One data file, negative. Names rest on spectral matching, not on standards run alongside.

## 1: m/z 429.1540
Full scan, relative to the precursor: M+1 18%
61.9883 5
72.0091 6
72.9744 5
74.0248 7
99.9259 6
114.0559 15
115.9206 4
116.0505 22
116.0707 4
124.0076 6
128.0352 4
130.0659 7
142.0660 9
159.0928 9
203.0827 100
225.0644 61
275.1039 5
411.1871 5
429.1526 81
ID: Ion formula C22H22N4NaO4-; adduct and structure open. This ion alone may not settle the call. Confidence 0.95. Retention time: 272 s. Collision energy 30.
Fragment ions: 429.1526 C22H22N4NaO4- (precursor); 275.1039 C14H15N2O4-; 225.0644 C11H10N2NaO2-; 203.0827 C11H11N2O2-; 159.0928 C10H11N2-; 142.0660 C10H8N-; 130.0659 C9H8N-; 128.0352 C5H6NO3-; 116.0505 C8H6N-; 114.0559 C5H8NO2-; 74.0248 C2H4NO2-; 72.0091 C2H2NO2-

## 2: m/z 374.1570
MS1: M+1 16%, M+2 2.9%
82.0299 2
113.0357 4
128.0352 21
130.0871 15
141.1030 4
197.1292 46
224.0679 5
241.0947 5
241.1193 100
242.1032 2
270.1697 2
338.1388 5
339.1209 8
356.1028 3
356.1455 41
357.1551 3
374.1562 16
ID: Likely formula C15H25N3O8 ([M-H]-, ion C15H24N3O8-). Confidence 0.97. Retention time: 266 s. Collision energy 30.
Fragment ions: 374.1562 C15H24N3O8- (precursor); 356.1455 C15H22N3O7- (loss of H2O); 241.1193 C11H17N2O4-; 224.0679 C9H10N3O4-; 197.1292 C10H17N2O2-; 130.0871 C6H12NO2-; 128.0352 C5H6NO3-

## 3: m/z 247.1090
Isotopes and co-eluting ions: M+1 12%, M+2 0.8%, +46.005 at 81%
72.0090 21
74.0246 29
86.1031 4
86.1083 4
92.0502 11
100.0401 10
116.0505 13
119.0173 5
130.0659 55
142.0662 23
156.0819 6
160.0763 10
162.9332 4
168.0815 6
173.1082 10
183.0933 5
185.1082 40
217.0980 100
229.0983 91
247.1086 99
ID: Likely formula C13H16N2O3 ([M-H]-, ion C13H15N2O3-). Confidence 0.99. Retention time: 286 s. Collision energy 30.
Ranked candidates for C13H16N2O3 [M-H]-: 2-amino-3-[2-(2-hydroxyethyl)-1H-indol-3-yl]propanoic acid, NC(Cc1c(CCO)[nH]c2ccccc12)C(=O)O (0.34); NC(CC12OCCC1Nc1ccccc12)C(=O)O (0.09); NC(CC12CCOC1Nc1ccccc12)C(=O)O (0.06); NC(CC12COCC1Nc1ccccc12)C(=O)O (0.04); none of these (0.47)
Fragment ions: 247.1086 C13H15N2O3- (precursor); 229.0983 C13H13N2O2- (loss of H2O); 217.0980 C12H13N2O2- (loss of CH2O); 185.1082 C12H13N2- (loss of CH2O3); 183.0933 C12H11N2- (loss of CH2O2 + H2O); 173.1082 C11H13N2- (loss of C2H2O3); 168.0815 C12H10N- (loss of CH5NO3); 160.0763 C10H10NO- (loss of C3H5NO2); 156.0819 C11H10N- (loss of C2H5NO3); 142.0662 C10H8N-; 130.0659 C9H8N-; 116.0505 C8H6N-; 100.0401 C4H6NO2-; 92.0502 C6H6N-; 74.0246 C2H4NO2-; 72.0090 C2H2NO2-

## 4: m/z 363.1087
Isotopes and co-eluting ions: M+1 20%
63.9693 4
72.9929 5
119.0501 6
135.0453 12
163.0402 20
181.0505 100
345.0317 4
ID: Ion formula C18H19O8-; adduct and structure open. Confidence 1.00. Retention time: 269 s. Collision energy 30.
Fragment ions: 181.0505 C9H9O4-; 163.0402 C9H7O3-; 135.0453 C8H7O2-; 119.0501 C8H7O-; 72.9929 C2HO3-

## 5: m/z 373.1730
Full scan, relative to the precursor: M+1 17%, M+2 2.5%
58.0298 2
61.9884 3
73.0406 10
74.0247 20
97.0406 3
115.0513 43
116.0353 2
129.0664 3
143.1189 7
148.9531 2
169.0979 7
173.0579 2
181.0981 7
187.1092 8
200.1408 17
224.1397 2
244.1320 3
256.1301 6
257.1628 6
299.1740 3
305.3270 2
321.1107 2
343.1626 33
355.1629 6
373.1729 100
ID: Likely formula C15H26N4O7 ([M-H]-, ion C15H25N4O7-). Confidence 0.99. Retention time: 287 s. Collision energy 30.
Fragment ions: 373.1729 C15H25N4O7- (precursor); 355.1629 C15H23N4O6- (loss of H2O); 343.1626 C14H23N4O6- (loss of CH2O); 256.1301 C11H18N3O4-; 224.1397 C11H18N3O2-; 200.1408 C9H18N3O2-; 187.1092 C8H15N2O3-; 181.0981 C9H13N2O2-; 169.0979 C8H13N2O2-; 143.1189 C7H15N2O-; 129.0664 C5H9N2O2-; 116.0353 C4H6NO3-; 115.0513 C4H7N2O2-; 97.0406 C4H5N2O-; 74.0247 C2H4NO2-; 73.0406 C2H5N2O-; 58.0298 C2H4NO-

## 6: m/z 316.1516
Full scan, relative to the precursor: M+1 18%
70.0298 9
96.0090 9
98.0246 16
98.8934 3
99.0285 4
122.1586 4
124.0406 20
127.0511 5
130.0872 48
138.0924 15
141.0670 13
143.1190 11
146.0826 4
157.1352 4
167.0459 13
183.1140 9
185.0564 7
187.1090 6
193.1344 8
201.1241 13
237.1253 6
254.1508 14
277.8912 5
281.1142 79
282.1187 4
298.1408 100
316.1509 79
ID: Likely formula C13H23N3O6 ([M-H]-, ion C13H22N3O6-). Confidence 0.99. Retention time: 270 s. Collision energy 30.
Ranked candidates for C13H23N3O6 [M-H]-: Asp-Ala-Ile, CCC(C)C(NC(=O)C(C)NC(=O)C(N)CC(=O)O)C(=O)O (0.08); Asp-Ala-Leu, CC(C)CC(NC(=O)C(C)NC(=O)C(N)CC(=O)O)C(=O)O (0.04); none of these (0.88)
Fragment ions: 316.1509 C13H22N3O6- (precursor); 298.1408 C13H20N3O5- (loss of H2O); 281.1142 C13H17N2O5- (loss of H2O + NH3); 254.1508 C12H20N3O3- (loss of CH2O3); 201.1241 C9H17N2O3-; 193.1344 C11H17N2O-; 187.1090 C8H15N2O3-; 185.0564 C7H9N2O4-; 183.1140 C9H15N2O2-; 167.0459 C7H7N2O3-; 143.1190 C7H15N2O-; 141.0670 C6H9N2O2-; 138.0924 C8H12NO-; 130.0872 C6H12NO2-; 127.0511 C5H7N2O2-; 124.0406 C6H6NO2-; 98.0246 C4H4NO2-; 96.0090 C4H2NO2-; 70.0298 C3H4NO-

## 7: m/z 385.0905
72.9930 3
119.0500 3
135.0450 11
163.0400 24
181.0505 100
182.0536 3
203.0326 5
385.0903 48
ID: Ion formula C18H18NaO8-; adduct and structure open. This ion alone may not settle the call. Confidence 0.98. Retention time: 273 s. Collision energy 30.
Fragment ions: 385.0903 C18H18NaO8- (precursor); 203.0326 C9H8NaO4-; 181.0505 C9H9O4-; 163.0400 C9H7O3-; 135.0450 C8H7O2-

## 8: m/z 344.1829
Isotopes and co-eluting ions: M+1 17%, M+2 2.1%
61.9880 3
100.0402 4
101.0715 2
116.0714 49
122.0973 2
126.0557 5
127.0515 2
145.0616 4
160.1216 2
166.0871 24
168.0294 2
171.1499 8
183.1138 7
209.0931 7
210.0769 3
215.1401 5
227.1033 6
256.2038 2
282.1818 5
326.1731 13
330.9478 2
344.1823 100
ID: Likely formula C15H27N3O6 ([M-H]-, ion C15H26N3O6-). Confidence 1.00. Retention time: 266 s. Collision energy 30.
Ranked candidates for C15H27N3O6 [M-H]-: Glu-Val-Val, CC(C)C(NC(=O)C(NC(=O)C(N)CCC(=O)O)C(C)C)C(=O)O (0.50); none of these (0.50)
Fragment ions: 344.1823 C15H26N3O6- (precursor); 282.1818 C14H24N3O3- (loss of CH2O3); 227.1033 C10H15N2O4-; 215.1401 C10H19N2O3-; 210.0769 C10H12NO4-; 209.0931 C10H13N2O3-; 183.1138 C9H15N2O2-; 171.1499 C9H19N2O-; 168.0294 C7H6NO4-; 166.0871 C9H12NO2-; 145.0616 C5H9N2O3-; 127.0515 C5H7N2O2-; 126.0557 C6H8NO2-; 122.0973 C8H12N-; 116.0714 C5H10NO2-; 101.0715 C4H9N2O-; 100.0402 C4H6NO2-

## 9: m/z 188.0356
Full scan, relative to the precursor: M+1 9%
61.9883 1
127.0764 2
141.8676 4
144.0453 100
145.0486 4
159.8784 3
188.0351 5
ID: Likely formula C10H7NO3 ([M-H]-, ion C10H6NO3-). Confidence 0.99. Retention time: 292 s. Collision energy 30.
Ranked candidates for C10H7NO3 [M-H]-: Kynurenic acid, O=C(O)c1cc(=O)c2ccccc2[nH]1 (0.36); 4-oxo-1H-quinoline-3-carboxylic acid, O=C(O)c1cnc2ccccc2c1O (0.04); none of these (0.60)
Fragment ions: 188.0351 C10H6NO3- (precursor); 144.0453 C9H6NO- (loss of CO2)

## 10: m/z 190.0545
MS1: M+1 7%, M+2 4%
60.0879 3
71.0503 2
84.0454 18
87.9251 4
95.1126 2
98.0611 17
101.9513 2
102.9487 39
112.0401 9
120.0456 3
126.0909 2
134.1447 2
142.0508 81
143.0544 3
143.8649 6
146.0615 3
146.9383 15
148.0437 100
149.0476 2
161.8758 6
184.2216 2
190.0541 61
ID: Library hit: N-acetyl-dl-methionine; C7H13NO3S; [M-H]-; CSCCC(NC(C)=O)C(=O)O. No standard was run, so an isomer is possible. Retention time: 287 s. Collision energy 30.
Fragment ions: 190.0541 C7H12NO3S- (precursor); 148.0437 C5H10NO2S- (loss of C2H2O); 142.0508 C6H8NO3- (loss of CH4S); 112.0401 C5H6NO2- (loss of C2H6OS); 98.0611 C5H8NO- (loss of C2H4O2S); 84.0454 C4H6NO-; 71.0503 C4H7O-

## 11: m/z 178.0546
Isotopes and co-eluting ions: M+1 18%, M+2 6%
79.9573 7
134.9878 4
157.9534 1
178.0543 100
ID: Likely formula C6H13NO3S ([M-H]-, ion C6H12NO3S-). Confidence 0.92. Retention time: 270 s. Collision energy 30.
Ranked candidates for C6H13NO3S [M-H]-: Cyclamate, O=S(=O)(O)NC1CCCCC1 (0.41); 4-methylpiperidine-1-sulfonic acid, CC1CCN(S(=O)(=O)O)CC1 (0.03); none of these (0.56)

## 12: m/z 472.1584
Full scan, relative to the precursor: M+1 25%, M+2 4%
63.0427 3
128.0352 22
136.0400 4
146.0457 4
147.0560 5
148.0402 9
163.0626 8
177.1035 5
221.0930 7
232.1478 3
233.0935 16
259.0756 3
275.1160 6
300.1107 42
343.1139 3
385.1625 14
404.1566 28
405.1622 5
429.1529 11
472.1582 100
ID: Likely formula C20H23N7O7 ([M-H]-, ion C20H22N7O7-). Likely class: Carboxylic acids and derivatives. Confidence 0.98. Retention time: 265 s. Collision energy 30.
Ranked candidates for C20H23N7O7 [M-H]-: N=c1nc(O)c2c([nH]1)N=CC(CNc1ccc(C(=O)NC(CCC(=O)O)C(=O)O)cc1)N2CO (0.14); CN1C(=O)c2nc(N)nc(=O)n2CC1CNc1ccc(C(=O)NC(CCC(=O)O)C(=O)O)cc1 (0.07); Nc1nc(O)c2c(n1)NC(CNc1ccc(C(=O)NC(CCC(=O)O)C(=O)O)cc1)CN2C=O (0.04); none of these (0.75)
Fragment ions: 472.1582 C20H22N7O7- (precursor); 429.1529 C19H21N6O6- (loss of HNCO); 404.1566 C18H22N5O6- (loss of C2N2O); 385.1625 C18H21N6O4- (loss of C2HNO3); 300.1107 C14H14N5O3-; 275.1160 C15H17NO4-•; 233.0935 C12H13N2O3-; 221.0930 C11H13N2O3-; 177.1035 C10H13N2O-; 163.0626 C7H7N4O-; 148.0402 C8H6NO2-; 147.0560 C8H7N2O-; 146.0457 C5H8NO4-; 136.0400 C7H6NO2-; 128.0352 C5H6NO3-

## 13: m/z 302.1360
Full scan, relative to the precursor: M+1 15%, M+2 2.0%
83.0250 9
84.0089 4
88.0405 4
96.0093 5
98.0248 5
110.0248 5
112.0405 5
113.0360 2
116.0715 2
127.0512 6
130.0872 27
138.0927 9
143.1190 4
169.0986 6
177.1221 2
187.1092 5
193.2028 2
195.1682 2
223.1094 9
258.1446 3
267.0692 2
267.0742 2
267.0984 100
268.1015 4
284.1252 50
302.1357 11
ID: Likely formula C12H21N3O6 ([M-H]-, ion C12H20N3O6-). Likely class: Polypeptides. Confidence 0.99. Retention time: 266 s. Collision energy 30.
Ranked candidates for C12H21N3O6 [M-H]-: Asp-Gly-Leu, CC(C)CC(NC(=O)CNC(=O)C(N)CC(=O)O)C(=O)O (0.18); Asp-Gly-Ile, CCC(C)C(NC(=O)CNC(=O)C(N)CC(=O)O)C(=O)O (0.08); none of these (0.74)
Fragment ions: 302.1357 C12H20N3O6- (precursor); 284.1252 C12H18N3O5- (loss of H2O); 267.0984 C12H15N2O5- (loss of H2O + NH3); 223.1094 C11H15N2O3- (loss of CH5NO3); 187.1092 C8H15N2O3-; 169.0986 C8H13N2O2-; 143.1190 C7H15N2O-; 138.0927 C8H12NO-; 130.0872 C6H12NO2-; 127.0512 C5H7N2O2-; 112.0405 C5H6NO2-; 110.0248 C5H4NO2-; 98.0248 C4H4NO2-; 96.0093 C4H2NO2-; 83.0250 C3H3N2O-

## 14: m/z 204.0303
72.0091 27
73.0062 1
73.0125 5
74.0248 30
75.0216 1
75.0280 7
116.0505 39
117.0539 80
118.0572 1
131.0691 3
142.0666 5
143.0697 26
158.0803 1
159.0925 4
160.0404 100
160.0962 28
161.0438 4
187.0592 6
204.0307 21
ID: Likely formula C10H7NO4 ([M-H]-, ion C10H6NO4-). Confidence 1.00. Retention time: 271 s. Collision energy 30.
Ranked candidates for C10H7NO4 [M-H]-: xanthurenic acid, O=C(O)c1cc(O)c2cccc(O)c2n1 (0.06); 1H-indole-2,7-dicarboxylic acid, O=C(O)c1cc2cccc(C(=O)O)c2[nH]1 (0.05); none of these (0.89)
Fragment ions: 204.0307 C10H6NO4- (precursor); 160.0404 C9H6NO2- (loss of CO2); 116.0505 C8H6N- (loss of C2O4); 72.0091 C2H2NO2-

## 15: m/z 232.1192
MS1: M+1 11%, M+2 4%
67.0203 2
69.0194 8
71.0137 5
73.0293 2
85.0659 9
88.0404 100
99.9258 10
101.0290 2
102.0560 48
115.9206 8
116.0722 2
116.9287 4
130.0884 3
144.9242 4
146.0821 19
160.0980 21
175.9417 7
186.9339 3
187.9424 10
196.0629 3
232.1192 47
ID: Likely formula C10H19NO5 ([M-H]-, ion C10H18NO5-). Confidence 0.99. Retention time: 283 s. Collision energy 30.
Ranked candidates for C10H19NO5 [M-H]-: CC(O)C(C)(C)C(O)C(=O)NCCC(=O)O (0.45); CC(C)(CCO)C(O)C(=O)NCCC(=O)O (0.04); COCC(C)(C)C(O)C(=O)NCCC(=O)O (0.03); none of these (0.48)
Fragment ions: 232.1192 C10H18NO5- (precursor); 160.0980 C7H14NO3- (loss of C3H4O2); 146.0821 C6H12NO3- (loss of C4H6O2); 102.0560 C4H8NO2-; 88.0404 C3H6NO2-; 85.0659 C5H9O-; 71.0137 C3H3O2-

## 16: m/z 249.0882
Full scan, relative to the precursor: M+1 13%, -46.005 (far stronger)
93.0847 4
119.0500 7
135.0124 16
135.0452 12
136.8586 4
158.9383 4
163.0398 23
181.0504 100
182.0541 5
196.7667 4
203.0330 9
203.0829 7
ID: Ion formula C12H13N2O4-; adduct and structure open. Confidence 0.97. Retention time: 272 s. Collision energy 30.
Fragment ions: 203.0829 C11H11N2O2- (loss of CH2O2); 181.0504 C9H9O4- (loss of C3H4N2); 163.0398 C9H7O3- (loss of C3H6N2O); 135.0452 C8H7O2-; 119.0500 C8H7O-

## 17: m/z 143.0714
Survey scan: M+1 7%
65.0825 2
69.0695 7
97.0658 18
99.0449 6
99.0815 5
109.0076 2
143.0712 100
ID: Ion formula C7H11O3-; adduct and structure open. Confidence 0.99. Retention time: 266 s. Collision energy 30.
Fragment ions: 143.0712 C7H11O3- (precursor); 99.0815 C6H11O- (loss of CO2); 99.0449 C5H7O2- (loss of C2H4O); 97.0658 C6H9O- (loss of CH2O2)

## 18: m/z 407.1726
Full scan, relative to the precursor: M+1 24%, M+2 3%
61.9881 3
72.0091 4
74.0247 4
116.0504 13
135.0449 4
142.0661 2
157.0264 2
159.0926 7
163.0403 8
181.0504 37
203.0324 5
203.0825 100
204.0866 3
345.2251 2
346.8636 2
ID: Ion formula C22H23N4O4-; adduct and structure open. Confidence 0.99. Retention time: 267 s. Collision energy 30.
Fragment ions: 203.0825 C11H11N2O2-; 181.0504 C9H9O4-; 163.0403 C9H7O3-; 159.0926 C10H11N2-; 116.0504 C8H6N-; 74.0247 C2H4NO2-

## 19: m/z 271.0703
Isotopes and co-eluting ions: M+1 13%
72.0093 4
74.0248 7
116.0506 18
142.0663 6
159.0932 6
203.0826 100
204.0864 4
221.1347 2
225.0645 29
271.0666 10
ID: Ion formula C12H12N2NaO4-; adduct and structure open. This ion alone may not settle the call. Confidence 0.92. Retention time: 271 s. Collision energy 30.
Fragment ions: 271.0666 C12H12N2NaO4- (precursor); 225.0645 C11H10N2NaO2- (loss of CH2O2); 203.0826 C11H11N2O2- (loss of CHNaO2); 159.0932 C10H11N2-; 142.0663 C10H8N-; 116.0506 C8H6N-; 74.0248 C2H4NO2-

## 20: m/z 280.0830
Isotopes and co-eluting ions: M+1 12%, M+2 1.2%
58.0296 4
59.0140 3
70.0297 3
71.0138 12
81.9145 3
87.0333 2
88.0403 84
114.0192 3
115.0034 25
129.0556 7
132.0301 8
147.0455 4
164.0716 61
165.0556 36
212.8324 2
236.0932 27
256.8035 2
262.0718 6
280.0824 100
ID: Ion formula C13H14NO6-; adduct and structure open. Likely class: Carboxylic acids and derivatives. Confidence 1.00. Retention time: 299 s. Collision energy 30.
Fragment ions: 280.0824 C13H14NO6- (precursor); 262.0718 C13H12NO5- (loss of H2O); 236.0932 C12H14NO4- (loss of CO2); 165.0556 C9H9O3-; 164.0716 C9H10NO2-; 147.0455 C9H7O2-; 132.0301 C4H6NO4-; 129.0556 C6H9O3-; 115.0034 C4H3O4-; 88.0403 C3H6NO2-; 71.0138 C3H3O2-; 58.0296 C2H4NO-

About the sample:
MS platform: Thermo Scientific Q Exactive Plus
